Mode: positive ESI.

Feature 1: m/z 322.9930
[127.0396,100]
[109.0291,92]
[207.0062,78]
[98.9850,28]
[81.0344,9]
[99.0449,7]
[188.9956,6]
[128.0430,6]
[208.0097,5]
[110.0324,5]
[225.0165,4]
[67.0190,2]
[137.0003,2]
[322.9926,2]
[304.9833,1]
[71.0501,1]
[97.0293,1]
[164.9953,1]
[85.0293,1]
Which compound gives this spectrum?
Ion formula C6H13O11P2+; adduct and structure open. Class: Organooxygen compounds. Retention time: 67 s.
Assigned peaks: 322.9926: C6H13O11P2+ precursor; 225.0165: C6H10O7P+ (loss of H3PO4); 127.0396: C6H7O3+ (loss of H6O8P2); 109.0291: C6H5O2+; 99.0449: C5H7O2+; 98.9850: H4O4P+; 81.0344: C5H5O+
Chance of each structure for C6H14O12P2 [M+H-H2O]+: Fosfructose, O=P(O)(O)OCC1OC(O)(COP(=O)(O)O)C(O)C1O, p=0.30; 1,6-di-O-phosphono-fructose, O=C(COP(=O)(O)O)C(O)C(O)C(O)COP(=O)(O)O, p=0.07; not listed, p=0.63

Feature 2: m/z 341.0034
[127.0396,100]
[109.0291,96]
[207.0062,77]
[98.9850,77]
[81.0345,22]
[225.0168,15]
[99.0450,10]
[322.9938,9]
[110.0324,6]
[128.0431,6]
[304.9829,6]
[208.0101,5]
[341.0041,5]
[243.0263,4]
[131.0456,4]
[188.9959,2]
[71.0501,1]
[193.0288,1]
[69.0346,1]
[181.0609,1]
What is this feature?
Likely formula C6H14O12P2 ([M+H]+, ion C6H15O12P2+). Class: Organooxygen compounds. Retention time: 68 s.
Assigned peaks: 341.0041: C6H15O12P2+ precursor; 322.9938: C6H13O11P2+ (loss of H2O); 304.9829: C6H11O10P2+ (loss of 2 H2O); 127.0396: C6H7O3+; 109.0291: C6H5O2+; 99.0450: C5H7O2+; 98.9850: H4O4P+; 81.0345: C5H5O+
Chance of each structure for C6H14O12P2 [M+H]+: 1,6-di-O-phosphono-fructose, O=C(COP(=O)(O)O)C(O)C(O)C(O)COP(=O)(O)O, p=0.16; Fosfructose, O=P(O)(O)OCC1OC(O)(COP(=O)(O)O)C(O)C1O, p=0.14; 1D-Myo-inositol 1,3-bisphosphate, O=P(O)(O)OC1C(O)C(O)C(O)C(OP(=O)(O)O)C1O, p=0.09; Glucose-1,6-diphosphate, O=P(O)(O)OCC1OC(OP(=O)(O)O)C(O)C(O)C1O, p=0.07; O=P(O)(O)OCC1OC(O)C(OP(=O)(O)O)C(O)C1O (in silico), p=0.04; not listed, p=0.50

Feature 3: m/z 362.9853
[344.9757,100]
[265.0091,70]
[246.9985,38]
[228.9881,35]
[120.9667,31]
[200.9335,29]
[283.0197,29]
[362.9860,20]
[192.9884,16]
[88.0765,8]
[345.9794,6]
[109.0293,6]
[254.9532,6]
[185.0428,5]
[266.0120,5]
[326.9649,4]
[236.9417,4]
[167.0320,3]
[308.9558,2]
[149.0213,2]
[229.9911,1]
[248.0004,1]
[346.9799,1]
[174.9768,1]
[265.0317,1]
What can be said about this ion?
Ion formula C6H14NaO12P2+; adduct and structure open. Class: Organooxygen compounds. Retention time: 68 s.
Assigned peaks: 362.9860: C6H14NaO12P2+ precursor; 344.9757: C6H12NaO11P2+ (loss of H2O); 283.0197: C6H13NaO9P+ (loss of HPO3); 265.0091: C6H11NaO8P+ (loss of H3PO4); 228.9881: CH11O9P2+ (loss of C5H3NaO3); 200.9335: H4NaO7P2+ (loss of C6H10O5); 192.9884: C3H7NaO6P+ (loss of C3H7O6P); 185.0428: C6H10NaO5+ (loss of H4O7P2); 109.0293: C6H5O2+

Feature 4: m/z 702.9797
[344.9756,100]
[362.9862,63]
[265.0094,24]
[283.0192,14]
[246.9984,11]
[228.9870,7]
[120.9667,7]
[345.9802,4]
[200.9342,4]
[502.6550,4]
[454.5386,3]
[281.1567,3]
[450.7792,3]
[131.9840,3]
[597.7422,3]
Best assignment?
Level 4: C19H21BrF2O21 | [M+H]+. Retention time: 69 s.

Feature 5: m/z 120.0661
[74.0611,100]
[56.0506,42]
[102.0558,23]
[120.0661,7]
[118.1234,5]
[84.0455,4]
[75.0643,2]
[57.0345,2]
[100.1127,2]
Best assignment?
Likely formula C4H9NO3 ([M+H]+, ion C4H10NO3+). Class: Carboxylic acids and derivatives. Retention time: 76 s.
Assigned peaks: 120.0661: C4H10NO3+ precursor; 102.0558: C4H8NO2+ (loss of H2O); 84.0455: C4H6NO+ (loss of 2 H2O); 74.0611: C3H8NO+ (loss of CH2O2); 56.0506: C3H6N+ (loss of CH2O2 + H2O)
Chance of each structure for C4H9NO3 [M+H]+: threonine, CC(O)C(N)C(=O)O, p=0.16; not listed, p=0.84

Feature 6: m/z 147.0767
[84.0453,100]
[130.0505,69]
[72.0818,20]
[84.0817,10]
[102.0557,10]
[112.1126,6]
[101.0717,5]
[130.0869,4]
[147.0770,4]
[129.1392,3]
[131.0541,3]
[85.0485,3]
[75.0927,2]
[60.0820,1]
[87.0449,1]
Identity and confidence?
[M+H]+ of Glutamine (C5H10N2O3); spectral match. N=C(O)CCC(N)C(=O)O. Retention time: 86 s.
Assigned peaks: 147.0770: C5H11N2O3+ precursor; 130.0505: C5H8NO3+ (loss of NH3); 102.0557: C4H8NO2+ (loss of CH3NO); 101.0717: C4H9N2O+ (loss of CH2O2); 84.0453: C4H6NO+ (loss of CH5NO2)

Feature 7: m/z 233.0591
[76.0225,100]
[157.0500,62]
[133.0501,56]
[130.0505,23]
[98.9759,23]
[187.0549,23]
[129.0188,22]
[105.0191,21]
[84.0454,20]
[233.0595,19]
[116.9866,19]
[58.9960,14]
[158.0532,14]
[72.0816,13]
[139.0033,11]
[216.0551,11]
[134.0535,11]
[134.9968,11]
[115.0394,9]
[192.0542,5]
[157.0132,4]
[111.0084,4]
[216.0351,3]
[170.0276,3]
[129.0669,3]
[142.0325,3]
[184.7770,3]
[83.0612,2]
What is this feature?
Ion formula probably C8H13N2O4S+. Class: Carboxylic acids and derivatives. Retention time: 87 s.
Assigned peaks: 233.0595: C8H13N2O4S+ precursor; 187.0549: C7H11N2O2S+ (loss of CH2O2); 157.0500: C7H9O4+ (loss of CH4N2S); 133.0501: C5H9O4+ (loss of C3H4N2S); 130.0505: C5H8NO3+ (loss of C3H5NOS); 129.0188: C5H5O4+ (loss of C3H8N2S); 115.0394: C5H7O3+ (loss of C3H6N2OS); 105.0191: C3H5O4+ (loss of C5H8N2S); 98.9759: H3O4S+ (loss of C8H10N2); 84.0454: C4H6NO+ (loss of C4H7NO3S); 76.0225: C2H6NS+ (loss of C6H7NO4); 72.0816: C4H10N+ (loss of C4H3NO4S); 58.9960: C2H3S+ (loss of C6H10N2O4)

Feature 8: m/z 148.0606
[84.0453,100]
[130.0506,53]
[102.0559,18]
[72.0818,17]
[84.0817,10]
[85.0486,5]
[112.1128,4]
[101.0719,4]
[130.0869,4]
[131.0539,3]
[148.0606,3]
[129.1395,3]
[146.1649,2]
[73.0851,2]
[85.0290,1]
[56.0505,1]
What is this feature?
Level 2: glutamic acid | C5H9NO4 | [M+H]+ | NC(CCC(=O)O)C(=O)O. Class: Organic acids and derivatives / Carboxylic acids and derivatives. Retention time: 88 s.
Assigned peaks: 148.0606: C5H10NO4+ precursor; 130.0506: C5H8NO3+ (loss of H2O); 102.0559: C4H8NO2+ (loss of CH2O2); 85.0290: C4H5O2+ (loss of CH5NO2); 84.0453: C4H6NO+ (loss of CH2O2 + H2O); 56.0505: C3H6N+ (loss of C2H4O4)

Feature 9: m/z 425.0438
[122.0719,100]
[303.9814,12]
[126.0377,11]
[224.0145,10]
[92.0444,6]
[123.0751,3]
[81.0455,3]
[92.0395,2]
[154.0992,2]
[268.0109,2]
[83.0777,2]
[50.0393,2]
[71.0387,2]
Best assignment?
Ion formula C12H19N4O7P2S+; adduct and structure open. Class: Diazines. Retention time: 89 s.
Assigned peaks: 126.0377: C6H8NS+; 122.0719: C6H8N3+
Chance of each structure for C12H18N4O7P2S [M+H]+: Thiamine pyrophosphate, Cc1ncc(C[n+]2csc(CCOP(=O)([O-])OP(=O)(O)O)c2C)c(N)n1, p=0.30; not listed, p=0.70

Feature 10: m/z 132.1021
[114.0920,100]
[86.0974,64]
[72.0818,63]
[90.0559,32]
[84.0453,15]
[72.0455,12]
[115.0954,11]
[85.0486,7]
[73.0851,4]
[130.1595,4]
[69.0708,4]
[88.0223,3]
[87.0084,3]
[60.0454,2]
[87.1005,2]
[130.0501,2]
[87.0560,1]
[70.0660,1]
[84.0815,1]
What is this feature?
Likely formula C6H13NO2 ([M+H]+, ion C6H14NO2+). Retention time: 91 s.
Assigned peaks: 114.0920: C6H12NO+ (loss of H2O); 90.0559: C3H8NO2+ (loss of C3H6); 86.0974: C5H12N+ (loss of CH2O2); 84.0453: C4H6NO+ (loss of C2H8O); 72.0818: C4H10N+ (loss of C2H4O2); 72.0455: C3H6NO+ (loss of C3H8O)

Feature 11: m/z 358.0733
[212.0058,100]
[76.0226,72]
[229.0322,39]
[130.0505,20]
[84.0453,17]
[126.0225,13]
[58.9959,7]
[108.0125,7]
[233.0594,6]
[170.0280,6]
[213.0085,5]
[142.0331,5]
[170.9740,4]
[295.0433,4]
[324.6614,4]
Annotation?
Likely formula C10H19N3O7S2 ([M+H]+, ion C10H20N3O7S2+). Class: Carboxylic acids and derivatives. Retention time: 95 s.
Assigned peaks: 295.0433: C9H15N2O5S2+ (loss of CH5NO2); 233.0594: C8H13N2O4S+ (loss of C2H7NO3S); 229.0322: C5H13N2O4S2+ (loss of C5H7NO3); 212.0058: C5H10NO4S2+ (loss of C5H10N2O3); 170.0280: C7H8NO2S+ (loss of C3H12N2O5S); 142.0331: C6H8NOS+; 130.0505: C5H8NO3+; 126.0225: C2H8NO3S+; 108.0125: C2H6NO2S+; 84.0453: C4H6NO+; 76.0226: C2H6NS+; 58.9959: C2H3S+
Chance of each structure for C10H19N3O7S2 [M+H]+: NC(CCC(=O)NC(CS)C(=O)NCCS(=O)(=O)O)C(=O)O (in silico), p=0.22; not listed, p=0.78

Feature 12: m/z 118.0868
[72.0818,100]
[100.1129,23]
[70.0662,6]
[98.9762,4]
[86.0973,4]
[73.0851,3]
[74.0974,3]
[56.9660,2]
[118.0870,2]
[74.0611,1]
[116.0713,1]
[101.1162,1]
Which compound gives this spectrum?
Ion formula C5H12NO2+; adduct and structure open. Retention time: 96 s.
Assigned peaks: 118.0870: C5H12NO2+ precursor; 72.0818: C4H10N+ (loss of CH2O2); 70.0662: C4H8N+ (loss of CH4O2)

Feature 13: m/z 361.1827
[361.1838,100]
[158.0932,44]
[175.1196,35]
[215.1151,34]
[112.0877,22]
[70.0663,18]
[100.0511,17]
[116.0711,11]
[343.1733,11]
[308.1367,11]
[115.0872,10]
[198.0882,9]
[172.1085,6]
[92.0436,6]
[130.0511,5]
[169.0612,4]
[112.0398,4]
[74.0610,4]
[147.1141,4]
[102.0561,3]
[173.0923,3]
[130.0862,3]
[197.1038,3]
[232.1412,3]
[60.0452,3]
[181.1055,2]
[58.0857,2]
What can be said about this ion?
Likely formula C13H24N6O6 ([M+H]+, ion C13H25N6O6+). Class: Polypeptides. Retention time: 105 s.
Assigned peaks: 361.1838: C13H25N6O6+ precursor; 343.1733: C13H23N6O5+ (loss of H2O); 308.1367: C13H18N5O4+ (loss of 2 H2O + NH3); 232.1412: C8H18N5O3+ (loss of C5H7NO3); 215.1151: C8H15N4O3+ (loss of C5H10N2O3); 198.0882: C8H12N3O3+ (loss of C5H13N3O3); 175.1196: C6H15N4O2+ (loss of C7H10N2O4); 173.0923: C7H13N2O3+ (loss of C6H12N4O3); 172.1085: C7H14N3O2+ (loss of C6H11N3O4); 169.0612: C7H9N2O3+ (loss of C6H16N4O3); 158.0932: C6H12N3O2+; 147.1141: C6H15N2O2+; 130.0862: C6H12NO2+; 130.0511: C5H8NO3+; 116.0711: C5H10NO2+; 115.0872: C5H11N2O+; 112.0877: C5H10N3+; 112.0398: C5H6NO2+; 100.0511: C3H6N3O+; 74.0610: C3H8NO+; 70.0663: C4H8N+; 60.0452: C2H6NO+

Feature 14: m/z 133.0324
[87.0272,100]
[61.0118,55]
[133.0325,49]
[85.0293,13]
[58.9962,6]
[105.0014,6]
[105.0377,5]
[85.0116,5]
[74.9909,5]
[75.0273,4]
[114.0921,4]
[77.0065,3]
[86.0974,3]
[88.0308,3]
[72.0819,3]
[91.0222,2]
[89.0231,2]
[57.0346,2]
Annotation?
Likely formula C5H8O2S ([M+H]+, ion C5H9O2S+). Class: Lactones. Retention time: 107 s.
Assigned peaks: 133.0325: C5H9O2S+ precursor; 105.0377: C4H9OS+ (loss of CO); 105.0014: C3H5O2S+ (loss of C2H4); 87.0272: C4H7S+ (loss of CH2O2); 85.0293: C4H5O2+ (loss of CH4S); 85.0116: C4H5S+ (loss of CH4O2); 75.0273: C3H7S+ (loss of C2H2O2); 74.9909: C2H3OS+ (loss of C3H6O); 61.0118: C2H5S+ (loss of C3H4O2); 58.9962: C2H3S+ (loss of C3H6O2)
Chance of each structure for C5H8O2S [M+H]+: 3-methylsulfanyloxolan-2-one, CSC1CCOC1=O, p=0.42; not listed, p=0.58

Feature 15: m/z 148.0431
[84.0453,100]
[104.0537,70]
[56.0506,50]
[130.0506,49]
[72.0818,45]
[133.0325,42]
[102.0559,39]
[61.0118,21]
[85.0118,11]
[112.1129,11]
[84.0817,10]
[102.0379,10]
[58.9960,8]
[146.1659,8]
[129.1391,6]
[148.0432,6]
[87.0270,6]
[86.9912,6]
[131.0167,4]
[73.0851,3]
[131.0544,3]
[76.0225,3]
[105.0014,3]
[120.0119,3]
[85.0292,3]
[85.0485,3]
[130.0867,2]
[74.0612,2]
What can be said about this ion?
Ion formula probably C5H10NO2S+. Retention time: 110 s.
Assigned peaks: 148.0432: C5H10NO2S+ precursor; 104.0537: C4H10NS+ (loss of CO2); 102.0559: C4H8NO2+ (loss of CH2S); 102.0379: C4H8NS+ (loss of CH2O2); 87.0270: C4H7S+ (loss of CH3NO2); 86.9912: C3H3OS+ (loss of C2H7NO); 85.0118: C4H5S+ (loss of CH5NO2); 84.0817: C5H10N+ (loss of O2S); 84.0453: C4H6NO+ (loss of CH4OS); 72.0818: C4H10N+ (loss of CO2S); 61.0118: C2H5S+ (loss of C3H5NO2); 58.9960: C2H3S+ (loss of C3H7NO2); 56.0506: C3H6N+ (loss of C2H4O2S)

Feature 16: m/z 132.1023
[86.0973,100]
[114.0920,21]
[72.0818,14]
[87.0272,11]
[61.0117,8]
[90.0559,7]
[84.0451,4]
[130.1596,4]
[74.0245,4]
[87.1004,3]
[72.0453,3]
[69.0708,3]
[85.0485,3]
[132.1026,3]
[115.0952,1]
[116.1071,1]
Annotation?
Ion formula C6H14NO2+; adduct and structure open. Retention time: 113 s.
Assigned peaks: 132.1026: C6H14NO2+ precursor; 114.0920: C6H12NO+ (loss of H2O); 90.0559: C3H8NO2+ (loss of C3H6); 86.0973: C5H12N+ (loss of CH2O2); 84.0451: C4H6NO+ (loss of C2H8O); 72.0818: C4H10N+ (loss of C2H4O2)

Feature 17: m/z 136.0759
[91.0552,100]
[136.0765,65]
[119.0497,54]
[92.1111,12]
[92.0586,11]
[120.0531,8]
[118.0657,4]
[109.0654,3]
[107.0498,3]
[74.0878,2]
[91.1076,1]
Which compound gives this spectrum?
Ion formula C8H10NO+; adduct and structure open. May be an in-source fragment. Retention time: 117 s.
Assigned peaks: 136.0765: C8H10NO+ precursor; 119.0497: C8H7O+ (loss of NH3); 118.0657: C8H8N+ (loss of H2O); 91.0552: C7H7+ (loss of CH3NO)

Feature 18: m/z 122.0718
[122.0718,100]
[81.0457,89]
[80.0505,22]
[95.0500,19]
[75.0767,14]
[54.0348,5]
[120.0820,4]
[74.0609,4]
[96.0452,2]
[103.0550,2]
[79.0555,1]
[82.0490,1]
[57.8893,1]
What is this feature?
Ion formula C6H8N3+; adduct and structure open. Retention time: 123 s.
Assigned peaks: 122.0718: C6H8N3+ precursor; 81.0457: C4H5N2+ (loss of C2H3N); 80.0505: C5H6N+ (loss of CH2N2); 54.0348: C3H4N+ (loss of C3H4N2)

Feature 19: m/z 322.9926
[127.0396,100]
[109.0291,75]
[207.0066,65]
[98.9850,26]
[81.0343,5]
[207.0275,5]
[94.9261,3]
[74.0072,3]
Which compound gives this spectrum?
Ion formula C6H13O11P2+; adduct and structure open. Class: Organooxygen compounds. Retention time: 213 s.
Assigned peaks: 207.0275: C3H12O8P+ (loss of C3HO3P); 127.0396: C6H7O3+ (loss of H6O8P2); 109.0291: C6H5O2+; 98.9850: H4O4P+; 81.0343: C5H5O+
Chance of each structure for C6H14O12P2 [M+H-H2O]+: Fosfructose, O=P(O)(O)OCC1OC(O)(COP(=O)(O)O)C(O)C1O, p=0.30; 1,6-di-O-phosphono-fructose, O=C(COP(=O)(O)O)C(O)C(O)C(O)COP(=O)(O)O, p=0.07; not listed, p=0.63

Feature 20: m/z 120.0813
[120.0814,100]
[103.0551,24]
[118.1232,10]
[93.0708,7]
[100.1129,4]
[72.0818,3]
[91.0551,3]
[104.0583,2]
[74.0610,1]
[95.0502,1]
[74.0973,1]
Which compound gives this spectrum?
Ion formula C8H10N+; adduct and structure open. Retention time: 238 s.
Assigned peaks: 120.0814: C8H10N+ precursor; 103.0551: C8H7+ (loss of NH3); 93.0708: C7H9+ (loss of HCN); 91.0551: C7H7+ (loss of CH3N)

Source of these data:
Species: Homo sapiens
Instrument: Q Exactive
Study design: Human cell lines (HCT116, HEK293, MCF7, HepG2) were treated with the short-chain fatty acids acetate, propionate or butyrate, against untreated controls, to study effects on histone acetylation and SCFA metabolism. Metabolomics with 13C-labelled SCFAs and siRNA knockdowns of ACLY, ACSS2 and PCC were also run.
Run details: material: cultured cells
Title: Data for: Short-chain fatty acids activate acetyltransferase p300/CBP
